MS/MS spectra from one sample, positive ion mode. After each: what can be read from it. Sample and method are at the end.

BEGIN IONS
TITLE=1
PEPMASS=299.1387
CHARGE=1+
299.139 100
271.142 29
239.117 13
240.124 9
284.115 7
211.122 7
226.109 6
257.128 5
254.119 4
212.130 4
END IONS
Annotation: Level 4: C17H19N2O3+. RT = 3367 s.
Annotated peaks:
- 299.139 precursor
- 284.115 C16H16N2O3+•
- 271.142 C16H19N2O2+
- 257.128 C15H17N2O2+
- 240.124 C15H16N2O+•
- 239.117 C15H15N2O+
- 226.109 C14H14N2O+•
- 212.130 C14H16N2+•
- 211.122 C14H15N2+

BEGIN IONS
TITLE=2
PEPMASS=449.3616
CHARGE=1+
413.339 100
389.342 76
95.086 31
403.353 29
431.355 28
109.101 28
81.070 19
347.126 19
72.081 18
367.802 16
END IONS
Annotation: Composition C28H49O4+; not identified further. RT = 3392 s.
Annotated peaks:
- 413.339 C28H45O2+
- 389.342 C26H45O2+
- 109.101 C8H13+
- 95.086 C7H11+
- 81.070 C6H9+
Possible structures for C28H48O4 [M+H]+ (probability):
- Typhasterol, CC(C)C(C)C(O)C(O)C(C)C1CCC2C3CC(=O)C4CC(O)CCC4(C)C3CCC12C, p=0.27
- CC(C)CCCC(C)C1CCC2C3CC(=O)C4(O)CC(CO)CC(O)C4(C)C3CCC12C, p=0.10
- CC(CCC(C)C(C)(C)O)C1CCC2C3CC(=O)C4(O)CC(O)CCC4(C)C3CCC12C, p=0.09
- CC(C)C(C)CC(O)C(C)C1CCC2C3CC(=O)C4CC(O)C(O)CC4(C)C3CCC12C, p=0.05
- none of these, p=0.49

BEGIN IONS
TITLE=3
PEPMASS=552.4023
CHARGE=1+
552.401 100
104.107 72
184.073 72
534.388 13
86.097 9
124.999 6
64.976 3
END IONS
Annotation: Lipid: LPC 20:0 (C28H58NO7P, [M+H]+). The spectrum gives chain length, not branching or attachment site. RT = 3396 s.
Annotated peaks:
- 552.401 precursor
- 534.388 C28H57NO6P+
- 184.073 C5H15NO4P+
- 124.999 C2H6O4P+
- 104.107 C5H14NO+
- 86.097 C5H12N+

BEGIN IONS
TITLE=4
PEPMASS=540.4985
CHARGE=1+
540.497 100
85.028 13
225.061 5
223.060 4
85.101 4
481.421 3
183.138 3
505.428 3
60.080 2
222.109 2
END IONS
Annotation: CAR 26:0, C33H65NO4, [M+H]+; acylcarnitine by its class-specific fragments. RT = 3425 s.
Annotated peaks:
- 540.497 precursor
- 183.138 C11H19O2+
- 85.101 C6H13+
- 85.028 C4H5O2+
- 60.080 C3H10N+

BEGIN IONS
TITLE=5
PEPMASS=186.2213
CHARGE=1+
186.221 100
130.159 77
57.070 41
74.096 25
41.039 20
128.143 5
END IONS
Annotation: C12H27N, seen as [M+H]+. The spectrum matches Tributylamine, C(CCC)N(CCCC)CCCC (MSI level 2). RT = 3428 s.
Annotated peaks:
- 186.221 precursor
- 130.159 C8H20N+
- 128.143 C8H18N+
- 74.096 C4H12N+
- 57.070 C4H9+

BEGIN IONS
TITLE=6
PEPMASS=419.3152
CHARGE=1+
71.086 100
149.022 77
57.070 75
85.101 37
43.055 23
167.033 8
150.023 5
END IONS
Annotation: Bis(3,5,5-trimethylhexyl) phthalate, C26H42O4, [M+H]+, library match (level 2). SMILES CC(CCOC(=O)c1ccccc1C(=O)OCCC(C)CC(C)(C)C)CC(C)(C)C The spectrum does not separate it from Diisononyl phthalate (CC(C)CCCCCCOC(=O)c1ccccc1C(=O)OCCCCCCC(C)C). RT = 3482 s.
Annotated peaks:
- 167.033 C8H7O4+
- 149.022 C8H5O3+
- 85.101 C6H13+
- 71.086 C5H11+
- 57.070 C4H9+
- 43.055 C3H7+

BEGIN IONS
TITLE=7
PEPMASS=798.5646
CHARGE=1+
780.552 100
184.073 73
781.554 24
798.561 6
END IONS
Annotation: Lipid PC 36:4;O (C44H80NO9P, [M+H]+); chains and positions are not fixed. RT = 3505 s.
Annotated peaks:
- 798.561 precursor
- 780.552 C44H79NO8P+
- 184.073 C5H15NO4P+

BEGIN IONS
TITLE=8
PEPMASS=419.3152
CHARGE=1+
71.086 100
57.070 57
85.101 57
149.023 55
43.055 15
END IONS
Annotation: Bis(3,5,5-trimethylhexyl) phthalate, C26H42O4, [M+H]+, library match (level 2). SMILES CC(CCOC(=O)c1ccccc1C(=O)OCCC(C)CC(C)(C)C)CC(C)(C)C No standard was run, so an isomer is possible. RT = 3513 s.
Annotated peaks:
- 149.023 C8H5O3+
- 85.101 C6H13+
- 71.086 C5H11+
- 57.070 C4H9+
- 43.055 C3H7+

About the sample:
Organism or sample type: Homo sapiens
Acquired on: 6545 Q-TOF LC/MS
Project: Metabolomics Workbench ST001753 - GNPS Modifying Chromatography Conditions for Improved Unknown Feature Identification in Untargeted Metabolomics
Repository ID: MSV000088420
